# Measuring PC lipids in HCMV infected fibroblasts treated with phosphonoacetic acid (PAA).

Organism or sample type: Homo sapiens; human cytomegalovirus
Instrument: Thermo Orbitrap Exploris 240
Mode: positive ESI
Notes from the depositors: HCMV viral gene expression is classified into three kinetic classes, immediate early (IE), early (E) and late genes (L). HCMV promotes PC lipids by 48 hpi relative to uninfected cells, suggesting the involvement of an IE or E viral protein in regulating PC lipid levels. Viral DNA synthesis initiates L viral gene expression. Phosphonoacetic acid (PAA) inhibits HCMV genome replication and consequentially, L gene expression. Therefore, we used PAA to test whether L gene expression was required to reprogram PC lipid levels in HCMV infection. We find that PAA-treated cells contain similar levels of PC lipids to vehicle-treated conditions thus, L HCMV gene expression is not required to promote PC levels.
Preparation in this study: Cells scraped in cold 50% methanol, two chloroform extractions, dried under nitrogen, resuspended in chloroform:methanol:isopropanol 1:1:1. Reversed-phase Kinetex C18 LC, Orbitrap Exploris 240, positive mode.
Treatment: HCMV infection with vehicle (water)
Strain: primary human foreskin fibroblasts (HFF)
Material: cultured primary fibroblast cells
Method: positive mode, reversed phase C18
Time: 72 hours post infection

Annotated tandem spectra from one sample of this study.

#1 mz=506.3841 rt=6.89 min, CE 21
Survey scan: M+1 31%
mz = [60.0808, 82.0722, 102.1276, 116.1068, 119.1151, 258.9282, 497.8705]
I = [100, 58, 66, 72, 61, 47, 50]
ann = ["C3H10N+", "", "C6H16N+", "C6H14NO+", "", "", ""]
Interpretation: The ion is C30H52NO5+. Confidence 0.97.

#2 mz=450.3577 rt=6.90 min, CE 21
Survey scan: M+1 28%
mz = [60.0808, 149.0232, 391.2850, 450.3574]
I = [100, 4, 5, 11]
ann = ["C3H10N+", "", "C24H39O4+ loss of C3H9N", "C27H48NO4+ (precursor)"]
Interpretation: The ion is C27H48NO4+. Confidence 0.97.

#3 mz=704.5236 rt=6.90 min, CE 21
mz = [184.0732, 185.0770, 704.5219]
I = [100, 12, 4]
ann = ["C5H15NO4P+", "", "C38H75NO8P+ (precursor)"]
Interpretation: Lipid PC 30:1 (C38H74NO8P, [M+H]+); chains and positions are not fixed. Confidence 0.98.

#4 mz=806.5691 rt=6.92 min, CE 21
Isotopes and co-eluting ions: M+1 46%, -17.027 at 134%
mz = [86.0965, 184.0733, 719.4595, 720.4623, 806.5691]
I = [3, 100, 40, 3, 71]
ann = ["", "C5H15NO4P+", "", "", "C46H81NO8P+ (precursor)"]
Interpretation: phosphatidylcholine; PC 38:6; C46H80NO8P; [M+H]+. Sum composition; the individual chains are not resolved.

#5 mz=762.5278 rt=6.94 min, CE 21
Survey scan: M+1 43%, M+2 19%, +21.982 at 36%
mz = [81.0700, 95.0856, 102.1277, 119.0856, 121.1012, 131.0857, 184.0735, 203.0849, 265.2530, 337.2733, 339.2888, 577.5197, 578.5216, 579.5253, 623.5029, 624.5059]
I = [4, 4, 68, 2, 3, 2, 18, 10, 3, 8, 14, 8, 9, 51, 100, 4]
ann = ["C6H9+", "C7H11+", "C6H16N+", "", "", "", "C5H15NO4P+", "C16H11+", "", "C21H37O3+", "C21H39O3+", "C37H69O4+", "", "", "C37H70NO4P+•", ""]
Interpretation: C40H77NO10P+; most likely C40H76NO10P as [M+H]+. No structure assigned. Likely class: Glycerophospholipids. Confidence 0.97.

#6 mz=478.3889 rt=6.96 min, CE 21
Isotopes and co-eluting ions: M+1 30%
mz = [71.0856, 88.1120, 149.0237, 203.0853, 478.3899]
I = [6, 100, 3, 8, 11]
ann = ["C5H11+", "C5H14N+", "", "", "C29H52NO4+ (precursor)"]
Interpretation: Tentative composition C29H52NO4+. Confidence 0.74.

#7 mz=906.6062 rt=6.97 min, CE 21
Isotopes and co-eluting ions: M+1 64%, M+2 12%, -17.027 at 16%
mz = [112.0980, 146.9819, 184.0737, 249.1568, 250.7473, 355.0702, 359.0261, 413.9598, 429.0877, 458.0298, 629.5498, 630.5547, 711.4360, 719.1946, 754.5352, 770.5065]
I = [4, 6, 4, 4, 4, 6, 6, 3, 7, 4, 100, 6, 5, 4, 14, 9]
ann = ["", "", "C5H15NO4P+", "", "", "", "", "", "", "", "C41H73O4+", "", "", "", "", ""]
Interpretation: C47H89NO13P+; most likely C47H85O13P as [M+NH4]+. No structure assigned. Likely class: Glycerophospholipids. Confidence 0.93.

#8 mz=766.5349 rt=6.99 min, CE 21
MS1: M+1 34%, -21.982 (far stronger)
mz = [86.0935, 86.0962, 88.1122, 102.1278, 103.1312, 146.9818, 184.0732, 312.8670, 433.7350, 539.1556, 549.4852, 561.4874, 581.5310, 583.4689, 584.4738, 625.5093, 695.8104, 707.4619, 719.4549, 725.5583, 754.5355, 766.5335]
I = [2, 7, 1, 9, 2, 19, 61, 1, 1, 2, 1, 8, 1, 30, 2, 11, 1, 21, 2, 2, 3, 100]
ann = ["", "C5H12N+", "", "C6H16N+", "", "C2H5NaO4P+", "", "", "", "", "", "C36H65O4+", "", "", "", "", "", "C38H69NaO8P+ loss of C3H9N", "", "", "", "C41H78NNaO8P+ (precursor)"]
Interpretation: The ion is C41H78NNaO8P+. Likely class: Glycerophospholipids. This ion alone may not settle the call. Confidence 0.96.

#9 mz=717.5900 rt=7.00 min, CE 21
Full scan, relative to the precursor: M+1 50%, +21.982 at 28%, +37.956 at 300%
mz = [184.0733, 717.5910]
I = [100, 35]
ann = ["C5H15NO4P+", "C40H82N2O6P+ (precursor)"]
Interpretation: C40H82N2O6P+; most likely C40H81N2O6P as [M+H]+. No structure assigned. Likely class: Sphingolipids. Confidence 0.99.

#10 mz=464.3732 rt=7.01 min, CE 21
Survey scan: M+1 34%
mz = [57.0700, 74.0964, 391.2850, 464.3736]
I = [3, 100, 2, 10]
ann = ["", "C4H12N+", "", "C28H50NO4+ (precursor)"]
Interpretation: Tentative composition C28H50NO4+. Confidence 0.71.

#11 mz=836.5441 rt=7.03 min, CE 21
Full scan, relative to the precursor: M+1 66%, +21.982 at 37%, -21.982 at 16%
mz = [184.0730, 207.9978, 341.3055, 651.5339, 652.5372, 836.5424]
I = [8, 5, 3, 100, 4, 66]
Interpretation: Lipid: PS 40:6 (C46H78NO10P, [M+H]+).

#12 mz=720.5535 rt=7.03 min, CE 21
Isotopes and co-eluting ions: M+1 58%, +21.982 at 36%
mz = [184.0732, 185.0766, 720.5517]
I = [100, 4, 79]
ann = ["C5H15NO4P+", "", "C39H79NO8P+ (precursor)"]
Interpretation: Lipid PC 31:0 (C39H78NO8P, [M+H]+); chains and positions are not fixed. Confidence 0.99.

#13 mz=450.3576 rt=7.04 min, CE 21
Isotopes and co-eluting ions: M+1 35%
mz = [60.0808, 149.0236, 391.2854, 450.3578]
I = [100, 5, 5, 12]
ann = ["C3H10N+", "C8H5O3+", "", "C27H48NO4+ (precursor)"]
Interpretation: The ion is C27H48NO4+. Confidence 0.97.

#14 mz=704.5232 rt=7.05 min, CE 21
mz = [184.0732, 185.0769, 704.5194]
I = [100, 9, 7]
ann = ["C5H15NO4P+", "", "C38H75NO8P+ (precursor)"]
Interpretation: Lipid PC 30:1 (C38H74NO8P, [M+H]+); chains and positions are not fixed. Confidence 0.98.

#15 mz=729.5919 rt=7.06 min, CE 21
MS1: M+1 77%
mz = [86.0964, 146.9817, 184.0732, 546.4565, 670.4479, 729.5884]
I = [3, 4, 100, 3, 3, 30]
ann = ["", "", "C5H15NO4P+", "", "", "C41H82N2O6P+ (precursor)"]
Interpretation: Lipid SM 36:2;O2 (C41H81N2O6P, [M+H]+); chains and positions are not fixed. Confidence 0.98.

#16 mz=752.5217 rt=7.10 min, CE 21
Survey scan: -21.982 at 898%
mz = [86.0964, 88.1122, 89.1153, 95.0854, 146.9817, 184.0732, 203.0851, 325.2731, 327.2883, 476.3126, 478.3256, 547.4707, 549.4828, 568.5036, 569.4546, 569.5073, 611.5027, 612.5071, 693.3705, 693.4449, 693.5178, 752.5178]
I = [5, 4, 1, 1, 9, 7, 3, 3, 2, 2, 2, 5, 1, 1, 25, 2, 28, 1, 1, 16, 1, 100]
ann = ["C5H12N+", "C5H14N+", "", "C7H11+", "C2H5NaO4P+", "", "C16H11+", "C20H37O3+", "C20H39O3+", "C24H47NO6P+", "C22H50NNaO6P+", "", "", "", "", "", "", "", "", "C37H67NaO8P+ loss of C3H9N", "", "C40H76NNaO8P+ (precursor)"]
Interpretation: The ion is C40H76NNaO8P+. This ion alone may not settle the call. Confidence 0.93.

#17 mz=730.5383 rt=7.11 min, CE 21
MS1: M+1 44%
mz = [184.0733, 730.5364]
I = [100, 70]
ann = ["C5H15NO4P+", "C40H77NO8P+ (precursor)"]
Interpretation: The ion is C40H77NO8P+. Likely class: Glycerophospholipids. Confidence 0.99.

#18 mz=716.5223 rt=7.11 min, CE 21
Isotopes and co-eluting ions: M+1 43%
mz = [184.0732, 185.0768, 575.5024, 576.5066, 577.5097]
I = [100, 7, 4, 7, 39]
ann = ["C5H15NO4P+", "", "", "", ""]
Interpretation: The ion is C39H75NO8P+. Likely class: Glycerophospholipids. Confidence 0.99.

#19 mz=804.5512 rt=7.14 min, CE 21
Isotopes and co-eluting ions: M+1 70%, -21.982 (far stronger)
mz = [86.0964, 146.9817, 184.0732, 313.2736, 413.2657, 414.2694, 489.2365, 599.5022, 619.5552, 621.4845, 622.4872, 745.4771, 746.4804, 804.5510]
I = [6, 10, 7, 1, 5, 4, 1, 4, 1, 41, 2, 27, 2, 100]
ann = ["C5H12N+", "C2H5NaO4P+", "", "", "", "", "", "", "", "", "", "C41H71NaO8P+ loss of C3H9N", "", "C44H80NNaO8P+ (precursor)"]
Interpretation: C44H80NNaO8P+; most likely C44H80NO8P as [M+Na]+. No structure assigned. Likely class: Glycerophospholipids. Confidence 0.92.

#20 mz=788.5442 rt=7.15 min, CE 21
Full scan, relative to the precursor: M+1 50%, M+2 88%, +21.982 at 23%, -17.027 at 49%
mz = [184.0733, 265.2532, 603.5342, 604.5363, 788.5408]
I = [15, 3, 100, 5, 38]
ann = ["", "", "C39H71O4+", "", "C42H79NO10P+ (precursor)"]
Interpretation: [M+H]+ of PS 36:2, C42H78NO10P (rule-based lipid annotation).

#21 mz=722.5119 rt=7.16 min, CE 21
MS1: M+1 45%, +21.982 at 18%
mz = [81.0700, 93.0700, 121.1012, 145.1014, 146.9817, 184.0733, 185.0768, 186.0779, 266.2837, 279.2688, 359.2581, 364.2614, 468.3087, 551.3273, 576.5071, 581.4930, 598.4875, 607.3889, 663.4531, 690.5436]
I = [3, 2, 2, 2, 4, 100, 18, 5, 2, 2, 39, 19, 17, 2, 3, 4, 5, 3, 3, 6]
ann = ["", "", "", "", "", "C5H15NO4P+", "", "", "", "", "C23H35O3+", "C18H39NO4P+", "C22H47NO7P+", "", "", "C39H65O3+", "", "", "", ""]
Interpretation: The ion is C41H73NO7P+. Likely class: Glycerophospholipids. Confidence 0.99.

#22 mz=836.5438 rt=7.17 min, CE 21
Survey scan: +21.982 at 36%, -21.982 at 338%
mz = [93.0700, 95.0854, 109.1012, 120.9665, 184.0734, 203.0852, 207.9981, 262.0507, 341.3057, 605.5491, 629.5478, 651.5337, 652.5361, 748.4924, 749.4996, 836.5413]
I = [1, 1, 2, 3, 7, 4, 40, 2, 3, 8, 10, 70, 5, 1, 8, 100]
ann = ["", "", "", "", "", "C16H11+", "", "", "C21H41O3+", "C39H73O4+", "", "", "", "", "", "C46H79NO10P+ (precursor)"]
Interpretation: PS 40:6, C46H78NO10P, [M+H]+; phosphatidylserine by its class-specific fragments. Only the total of carbons and double bonds is known.

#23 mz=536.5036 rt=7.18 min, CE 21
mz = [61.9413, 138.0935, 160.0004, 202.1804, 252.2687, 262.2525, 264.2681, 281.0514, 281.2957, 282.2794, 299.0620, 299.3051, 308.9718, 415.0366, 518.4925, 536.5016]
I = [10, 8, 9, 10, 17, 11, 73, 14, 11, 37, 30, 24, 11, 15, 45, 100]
ann = ["", "", "", "C11H24NO2+", "C17H34N+", "C18H32N+", "C18H34N+", "", "", "C18H36NO+", "", "", "", "", "C34H64NO2+ loss of H2O", "C34H66NO3+ (precursor)"]
Interpretation: [M+H]+ of Cer 18:1;O2/16:1, C34H65NO3 (rule-based lipid annotation).

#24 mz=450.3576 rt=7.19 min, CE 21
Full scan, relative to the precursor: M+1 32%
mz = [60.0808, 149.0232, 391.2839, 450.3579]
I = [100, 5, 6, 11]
ann = ["C3H10N+", "C8H5O3+", "C24H39O4+ loss of C3H9N", "C27H48NO4+ (precursor)"]
Interpretation: The ion is C27H48NO4+. Confidence 0.97.

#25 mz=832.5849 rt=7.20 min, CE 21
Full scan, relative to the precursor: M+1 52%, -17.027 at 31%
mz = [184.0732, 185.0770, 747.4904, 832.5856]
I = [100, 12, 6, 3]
ann = ["C5H15NO4P+", "", "", "C48H83NO8P+ (precursor)"]
Interpretation: [M+H]+ of PC 40:7, C48H82NO8P (rule-based lipid annotation). Only the total of carbons and double bonds is known.
